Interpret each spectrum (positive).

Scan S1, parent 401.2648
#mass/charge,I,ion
55.0550,4,C4H7+
69.0707,2,
74.0970,4,C4H12N+
83.0498,3,
83.0861,5,C6H11+
97.0651,3,
100.0762,4,
100.1125,43,C6H14N+
111.0444,19,C6H7O2+
112.0761,2,
114.0917,14,C6H12NO+
115.0757,4,C6H11O2+
128.0708,12,C6H10NO2+
129.0547,2,
140.0705,6,C7H10NO2+
143.0706,4,C7H11O3+
146.1176,3,
182.1540,36,C11H20NO+
192.1386,2,
209.1652,3,
210.1489,100,C12H20NO2+
227.1760,6,C12H23N2O2+
228.1595,11,C12H22NO3+
242.1750,32,C13H24NO3+
259.2015,13,C13H27N2O3+
337.2128,11,C18H29N2O4+ (loss of C2H8O2)
369.2384,9,C19H33N2O5+ (loss of CH4O)
401.2661,2,C20H37N2O6+ precursor
ID: Ion C20H37N2O6+, likely [M+H]+ of C20H36N2O6; structure open. Class: Fatty Acyls. (p = 1.00). Eluted at 343 s.
Ranked candidates for C20H36N2O6 [M+H]+: COC(=O)CCCCC(=O)NCCCCCCNC(=O)CCCCC(=O)OC 24%; O=C(O)CCCCCC(=O)NCCCCCCNC(=O)CCCCCC(=O)O 3%; none of these 73%

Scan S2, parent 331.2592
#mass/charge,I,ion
70.0658,38,C4H8N+
107.0860,7,C8H11+
115.0869,100,C5H11N2O+
116.0710,12,C5H10NO2+
119.0859,6,C9H11+
157.1015,9,C12H13+
169.1019,7,C13H13+
171.1174,7,C13H15+
173.0966,5,C12H13O+
183.1171,7,
197.0962,5,
197.1329,7,
199.1118,5,
211.1130,7,
211.1488,5,
215.1069,5,
225.0912,5,
225.1273,9,
229.1232,6,
239.1434,8,
243.1381,6,
257.1180,5,
257.1544,7,
267.1389,7,
271.1336,7,
285.1488,12,
285.1849,5,
313.1437,8,
ID: Ion C17H35N2O4+, likely [M+H]+ of C17H34N2O4; structure open. Class: Carboxylic acids and derivatives. (p = 0.98). Eluted at 345 s.

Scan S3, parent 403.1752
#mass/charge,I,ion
74.0971,63,
83.0498,9,C5H7O+
89.0602,43,C4H9O2+
91.0551,10,C7H7+
93.0704,26,C7H9+
95.0861,10,C7H11+
107.0856,10,C8H11+
109.0652,10,C7H9O+
119.0861,11,C9H11+
121.0651,100,C8H9O+
123.0805,11,C8H11O+
133.0863,12,C6H13O3+
135.0809,9,C9H11O+
145.1012,9,C11H13+
147.0806,10,C10H11O+
161.0970,10,C11H13O+
165.0911,20,C10H13O2+
183.1174,11,C14H15+
218.9864,12,
223.1120,10,C16H15O+
225.1280,9,C16H17O+
255.1376,14,
265.1223,9,C18H17O2+
311.1638,11,
339.1580,11,
357.1699,10,C21H25O5+ (loss of CH2O2)
385.1647,15,C22H25O6+ (loss of H2O)
403.1803,42,C22H27O7+ precursor
ID: Ion C22H27O7+, likely [M+H]+ of C22H26O7; structure open. (p = 0.92). Eluted at 359 s.
Ranked candidates for C22H26O7 [M+H]+: CC(=O)OC1=CC(C)C2CC3OC(=O)CC4C(C)=C(O)C(=O)C(C2(C)C1=O)C34C 19%; none of these 81%

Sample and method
Source given for the study: environmental samples
Instrument: Q Exactive HF
Preparation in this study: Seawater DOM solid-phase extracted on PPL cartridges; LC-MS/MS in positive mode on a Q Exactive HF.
Setting: incubation experiment E3
Method: LC-MS/MS positive mode, Q Exactive HF
Extract: PPL solid-phase extraction
Material: seawater dissolved organic matter
Title: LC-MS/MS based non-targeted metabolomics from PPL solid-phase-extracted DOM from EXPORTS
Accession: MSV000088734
